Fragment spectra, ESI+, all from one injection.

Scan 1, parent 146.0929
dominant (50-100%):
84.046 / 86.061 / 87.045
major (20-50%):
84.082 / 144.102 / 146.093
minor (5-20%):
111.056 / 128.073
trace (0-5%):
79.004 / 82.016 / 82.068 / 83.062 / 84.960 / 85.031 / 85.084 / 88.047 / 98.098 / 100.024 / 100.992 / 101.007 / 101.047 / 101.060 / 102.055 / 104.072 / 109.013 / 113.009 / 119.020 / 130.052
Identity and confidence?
Assigned ions: 111.056 C5H7N2O+, 87.045 C4H7O2+, 86.061 C4H8NO+, 84.046 C4H6NO+. Ion C5H12N3O2+, likely [M+H]+ of C5H11N3O2; structure open. Estimated probability 0.93. Observed at 17 s.
Ranked candidates for C5H11N3O2 [M+H]+: 0.38 4-guanidinobutanoic acid, NC(N)=NCCCC(=O)O; 0.62 something else

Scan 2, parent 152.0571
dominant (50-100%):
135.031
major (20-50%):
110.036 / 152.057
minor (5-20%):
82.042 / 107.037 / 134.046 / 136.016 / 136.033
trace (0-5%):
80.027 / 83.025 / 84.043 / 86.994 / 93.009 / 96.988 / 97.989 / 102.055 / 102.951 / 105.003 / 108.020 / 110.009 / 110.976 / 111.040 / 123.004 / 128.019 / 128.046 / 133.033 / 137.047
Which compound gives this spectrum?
Peaks explained: 135.031 C5H3N4O+, 134.046 C5H4N5+, 110.036 C4H4N3O+. Composition C5H6N5O+; not identified further. Class: Imidazopyrimidines. Estimated probability 1.00. Observed at 21 s.

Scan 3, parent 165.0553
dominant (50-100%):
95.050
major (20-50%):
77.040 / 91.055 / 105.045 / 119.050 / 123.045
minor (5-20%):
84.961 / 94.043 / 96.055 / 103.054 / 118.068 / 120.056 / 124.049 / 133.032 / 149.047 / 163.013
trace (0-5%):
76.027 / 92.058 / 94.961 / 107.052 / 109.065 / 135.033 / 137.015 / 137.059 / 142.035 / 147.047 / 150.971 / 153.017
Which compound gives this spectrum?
Main product ions: 123.045 C7H7O2+, 119.050 C8H7O+, 95.050 C6H7O+. Composition C9H9O3+; not identified further. Estimated probability 1.00. Observed at 21 s.

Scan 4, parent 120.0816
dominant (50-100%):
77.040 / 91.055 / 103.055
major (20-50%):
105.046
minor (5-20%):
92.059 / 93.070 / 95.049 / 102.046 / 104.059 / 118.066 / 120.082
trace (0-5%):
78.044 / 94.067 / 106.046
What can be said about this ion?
Composition C8H10N+; not identified further. Estimated probability 1.00. Observed at 27 s.

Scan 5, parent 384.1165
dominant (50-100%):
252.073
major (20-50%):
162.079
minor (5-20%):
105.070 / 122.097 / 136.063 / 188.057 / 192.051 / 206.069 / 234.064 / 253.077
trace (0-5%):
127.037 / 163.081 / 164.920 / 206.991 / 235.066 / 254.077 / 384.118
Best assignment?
Marker ions: 136.063 protonated adenine. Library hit: S-N6-succinyladenosine; C14H17N5O8; [M+H]+; N(c1ncnc2c1ncn2C1OC(CO)C(O)C1O)C(CC(=O)O)C(=O)O. Class: Purine nucleosides. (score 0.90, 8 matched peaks). Observed at 45 s.

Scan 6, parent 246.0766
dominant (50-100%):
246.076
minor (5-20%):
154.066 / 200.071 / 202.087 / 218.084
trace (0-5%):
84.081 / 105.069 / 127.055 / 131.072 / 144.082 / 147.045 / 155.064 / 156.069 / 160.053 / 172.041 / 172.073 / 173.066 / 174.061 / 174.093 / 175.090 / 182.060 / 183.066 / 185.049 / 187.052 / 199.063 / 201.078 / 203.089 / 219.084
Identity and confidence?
Ion C13H12NO4+, likely [M+H]+ of C13H11NO4; structure open. Estimated probability 0.93. Observed at 51 s.

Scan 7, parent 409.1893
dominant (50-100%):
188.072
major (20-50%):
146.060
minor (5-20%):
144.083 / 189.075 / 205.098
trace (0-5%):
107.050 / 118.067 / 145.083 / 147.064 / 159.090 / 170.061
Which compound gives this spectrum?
Composition C22H25N4O4+; not identified further. Class: Indoles and derivatives. Estimated probability 0.99. Observed at 59 s.
Ranked candidates for C11H12N2O2 [2M+H]+: 0.30 Tryptophan, NC(Cc1c[nH]c2ccccc12)C(=O)O; 0.70 something else

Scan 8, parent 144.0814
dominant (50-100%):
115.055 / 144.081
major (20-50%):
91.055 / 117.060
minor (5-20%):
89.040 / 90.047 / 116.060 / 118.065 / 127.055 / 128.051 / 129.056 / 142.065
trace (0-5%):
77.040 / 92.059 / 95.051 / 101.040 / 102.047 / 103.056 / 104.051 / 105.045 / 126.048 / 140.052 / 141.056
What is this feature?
Composition C10H10N+; not identified further. Class: Indoles and derivatives. Estimated probability 1.00. Observed at 84 s.

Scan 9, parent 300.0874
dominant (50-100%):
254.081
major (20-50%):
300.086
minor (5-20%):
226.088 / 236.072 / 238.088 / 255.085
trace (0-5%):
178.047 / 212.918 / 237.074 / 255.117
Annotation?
Fragment formulas: 254.081 C15H12NO3+, 238.088 C15H12NO2+. Best ion formula, uncertain: C16H14NO5+. Estimated probability 0.58. Observed at 96 s.

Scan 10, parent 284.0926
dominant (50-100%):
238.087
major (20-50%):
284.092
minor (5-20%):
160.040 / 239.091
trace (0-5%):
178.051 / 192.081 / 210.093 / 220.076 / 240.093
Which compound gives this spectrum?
Ion C16H14NO4+, likely [M+H]+ of C16H13NO4; structure open. Estimated probability 0.92. Observed at 147 s.

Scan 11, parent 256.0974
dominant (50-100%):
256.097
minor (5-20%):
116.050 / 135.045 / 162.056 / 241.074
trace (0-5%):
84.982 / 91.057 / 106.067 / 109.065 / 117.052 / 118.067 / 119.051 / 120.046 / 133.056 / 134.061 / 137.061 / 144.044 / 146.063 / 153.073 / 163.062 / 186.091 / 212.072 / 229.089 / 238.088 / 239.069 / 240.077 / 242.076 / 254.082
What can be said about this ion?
Ion C15H14NO3+, likely [M+H]+ of C15H13NO3; structure open. Estimated probability 0.86. Observed at 147 s.
Ranked candidates for C15H13NO3 [M+H]+: 0.18 Oc1ccc(C2=NCCc3cc(O)c(O)cc32)cc1 (in silico); 0.04 3-(4-hydroxyphenyl)-2-methyl-2H-1,4-benzoxazin-7-ol, CC1Oc2cc(O)ccc2N=C1c1ccc(O)cc1; 0.78 something else

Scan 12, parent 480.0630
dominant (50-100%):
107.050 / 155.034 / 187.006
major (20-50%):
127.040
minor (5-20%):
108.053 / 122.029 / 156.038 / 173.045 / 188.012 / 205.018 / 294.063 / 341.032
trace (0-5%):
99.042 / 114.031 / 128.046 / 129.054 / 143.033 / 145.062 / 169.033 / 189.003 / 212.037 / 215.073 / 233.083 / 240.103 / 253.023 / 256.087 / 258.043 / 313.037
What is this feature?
Not annotated. Observed at 155 s.

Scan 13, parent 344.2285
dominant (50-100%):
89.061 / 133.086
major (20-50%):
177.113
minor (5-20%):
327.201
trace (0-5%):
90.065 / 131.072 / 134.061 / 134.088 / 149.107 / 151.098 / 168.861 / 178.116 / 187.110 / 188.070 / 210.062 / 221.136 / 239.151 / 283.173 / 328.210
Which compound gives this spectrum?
Fragment formulas: 177.113 C8H17O4+, 133.086 C6H13O3+, 89.061 C4H9O2+. [M+NH4]+ of C14H30O8: heptaethylene glycol, OCCOCCOCCOCCOCCOCCOCCO. Class: Organooxygen compounds. Estimated probability 0.95. Observed at 158 s.
Ranked candidates for C14H30O8 [M+NH4]+: 0.95 heptaethylene glycol, OCCOCCOCCOCCOCCOCCOCCO; 0.05 something else

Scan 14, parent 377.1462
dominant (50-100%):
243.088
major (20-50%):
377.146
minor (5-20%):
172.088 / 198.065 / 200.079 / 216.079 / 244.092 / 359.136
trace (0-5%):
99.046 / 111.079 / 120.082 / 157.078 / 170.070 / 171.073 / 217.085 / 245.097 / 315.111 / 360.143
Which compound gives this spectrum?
Losses: H2O (water) to 359.136. Riboflavin, C17H20N4O6, [M+H]+, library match (level 2). SMILES Cc1cc2nc3c(=O)[nH]c(=O)nc-3n(CC(O)C(O)C(O)CO)c2cc1C. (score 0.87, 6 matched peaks). Observed at 170 s.

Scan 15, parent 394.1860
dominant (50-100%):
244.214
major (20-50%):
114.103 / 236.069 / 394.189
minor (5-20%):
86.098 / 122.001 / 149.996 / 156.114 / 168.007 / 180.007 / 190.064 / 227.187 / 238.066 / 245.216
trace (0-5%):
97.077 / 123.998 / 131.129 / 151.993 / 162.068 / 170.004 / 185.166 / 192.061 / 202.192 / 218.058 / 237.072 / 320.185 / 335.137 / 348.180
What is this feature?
No confident match or formula. Observed at 171 s.

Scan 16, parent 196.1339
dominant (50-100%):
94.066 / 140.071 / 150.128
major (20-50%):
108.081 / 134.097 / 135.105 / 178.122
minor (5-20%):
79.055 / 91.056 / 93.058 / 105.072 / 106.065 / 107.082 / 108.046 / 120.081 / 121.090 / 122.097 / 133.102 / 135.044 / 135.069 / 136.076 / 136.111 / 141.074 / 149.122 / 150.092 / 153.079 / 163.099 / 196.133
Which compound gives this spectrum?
Peaks explained: 178.122 C11H16NO+, 150.128 C10H16N+, 140.071 C7H10NO2+, 134.097 C9H12N+, 108.081 C7H10N+, 94.066 C6H8N+. Composition C11H18NO2+; not identified further. Estimated probability 0.99. Observed at 171 s.

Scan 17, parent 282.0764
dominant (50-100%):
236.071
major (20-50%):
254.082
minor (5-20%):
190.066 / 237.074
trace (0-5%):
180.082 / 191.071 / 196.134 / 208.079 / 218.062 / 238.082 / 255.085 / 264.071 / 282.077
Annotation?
Ion C16H12NO4+, likely [M+H]+ of C16H11NO4; structure open. Estimated probability 0.98. Observed at 172 s.
Ranked candidates for C16H11NO4 [M+H]+: 0.07 8-hydroxy-4-oxo-5-phenyl-1H-quinoline-2-carboxylic acid, O=C(O)c1cc(=O)c2c(-c3ccccc3)ccc(O)c2[nH]1; 0.04 4-oxo-8-phenoxy-1H-quinoline-2-carboxylic acid, O=C(O)c1cc(=O)c2cccc(Oc3ccccc3)c2[nH]1; 0.89 something else

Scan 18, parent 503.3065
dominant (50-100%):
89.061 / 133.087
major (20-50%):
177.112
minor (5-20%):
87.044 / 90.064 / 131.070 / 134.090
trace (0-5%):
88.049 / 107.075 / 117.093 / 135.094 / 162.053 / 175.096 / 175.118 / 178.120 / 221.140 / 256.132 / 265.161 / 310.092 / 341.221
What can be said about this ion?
Fragment formulas: 177.112 C8H17O4+, 133.087 C6H13O3+, 89.061 C4H9O2+, 87.044 C4H7O2+. C22H46O12, seen as [M+H]+. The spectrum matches undecaethylene glycol, OCCOCCOCCOCCOCCOCCOCCOCCOCCOCCOCCO (MSI level 2). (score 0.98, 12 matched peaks). Observed at 194 s.

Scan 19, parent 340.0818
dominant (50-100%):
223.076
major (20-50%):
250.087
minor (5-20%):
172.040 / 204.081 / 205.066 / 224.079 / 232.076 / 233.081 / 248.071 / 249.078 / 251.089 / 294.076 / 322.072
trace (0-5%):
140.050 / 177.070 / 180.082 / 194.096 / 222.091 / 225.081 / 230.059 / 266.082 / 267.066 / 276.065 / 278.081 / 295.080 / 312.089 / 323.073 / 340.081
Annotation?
Peaks explained: 322.072 C18H12NO5+, 250.087 C16H12NO2+, 232.076 C16H10NO+, 223.076 C15H11O2+, 204.081 C15H10N+, 172.040 C10H6NO2+. Ion C18H14NO6+, likely [M+H]+ of C18H13NO6; structure open. Estimated probability 0.96. Observed at 202 s.
Ranked candidates for C18H13NO6 [M+H]+: 0.38 3,4-bis(4-hydroxyphenyl)-1H-pyrrole-2,5-dicarboxylic acid, O=C(O)c1[nH]c(C(=O)O)c(-c2ccc(O)cc2)c1-c1ccc(O)cc1; 0.12 3,4-bis(3-hydroxyphenyl)-1H-pyrrole-2,5-dicarboxylic acid, O=C(O)c1[nH]c(C(=O)O)c(-c2cccc(O)c2)c1-c1cccc(O)c1; 0.11 O=C(O)c1ccc2nc(C(=O)O)cc(Cc3ccc(O)c(O)c3)c2c1; 0.04 O=C(O)c1cc2cc(O)c(O)cc2c(Cc2ccc3c(c2)OCO3)n1; 0.03 O=C(O)c1ccc2c(c1)C(=O)N(C(Cc1ccccc1)C(=O)O)C2=O; 0.32 something else

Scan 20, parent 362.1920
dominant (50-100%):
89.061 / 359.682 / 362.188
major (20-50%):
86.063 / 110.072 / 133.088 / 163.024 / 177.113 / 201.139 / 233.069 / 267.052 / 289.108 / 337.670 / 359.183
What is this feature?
No confident match or formula. Observed at 214 s.

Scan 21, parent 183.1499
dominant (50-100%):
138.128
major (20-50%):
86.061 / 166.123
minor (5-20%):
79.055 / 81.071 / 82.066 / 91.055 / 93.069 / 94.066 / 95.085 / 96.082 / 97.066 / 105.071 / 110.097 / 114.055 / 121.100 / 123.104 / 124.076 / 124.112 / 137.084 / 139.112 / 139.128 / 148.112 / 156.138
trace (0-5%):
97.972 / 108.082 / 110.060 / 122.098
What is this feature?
Fragment formulas: 166.123 C10H16NO+, 138.128 C9H16N+, 86.061 C4H8NO+. Best ion formula, uncertain: C10H19N2O+. Estimated probability 0.82. Observed at 223 s.

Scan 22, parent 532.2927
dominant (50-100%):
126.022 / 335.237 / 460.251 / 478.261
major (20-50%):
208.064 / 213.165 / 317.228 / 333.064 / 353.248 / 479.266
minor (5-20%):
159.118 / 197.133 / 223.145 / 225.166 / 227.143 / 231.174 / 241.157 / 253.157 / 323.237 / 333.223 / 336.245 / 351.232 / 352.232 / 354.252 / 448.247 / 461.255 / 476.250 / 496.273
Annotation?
Fragments: 335.237 C24H31O+, 126.022 C2H8NO3S+. Ion C26H46NO8S+, likely [M+H]+ of C26H45NO8S; structure open. Estimated probability 0.91. Observed at 235 s.
Ranked candidates for C26H45NO8S [M+H]+: 0.04 CC(CCC(=O)NCCS(=O)(=O)O)C1CCC2(O)C3C(O)CC4CC(O)CC(O)C4(C)C3CCC12C; 0.03 CC(CCC(=O)NCCS(=O)(=O)O)C1CCC2C3C(O)C(O)C4CC(O)CCC4(C)C3CC(O)C12C (in silico); 0.03 CC(CCC(=O)NCCS(=O)(=O)O)C1CCC2C3C(O)CC4CC(O)CC(O)C4(C)C3CC(O)C12C (in silico); 0.90 something else

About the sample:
Source given for the study: fish gut microbiome
Mass spectrometer: maXis
Method: maXis LC-MS/MS
Material: gut microbiome culture with seaweed
Study: Seaweed Digestion Cultures
Keywords: fish, seaweed, metabolomics
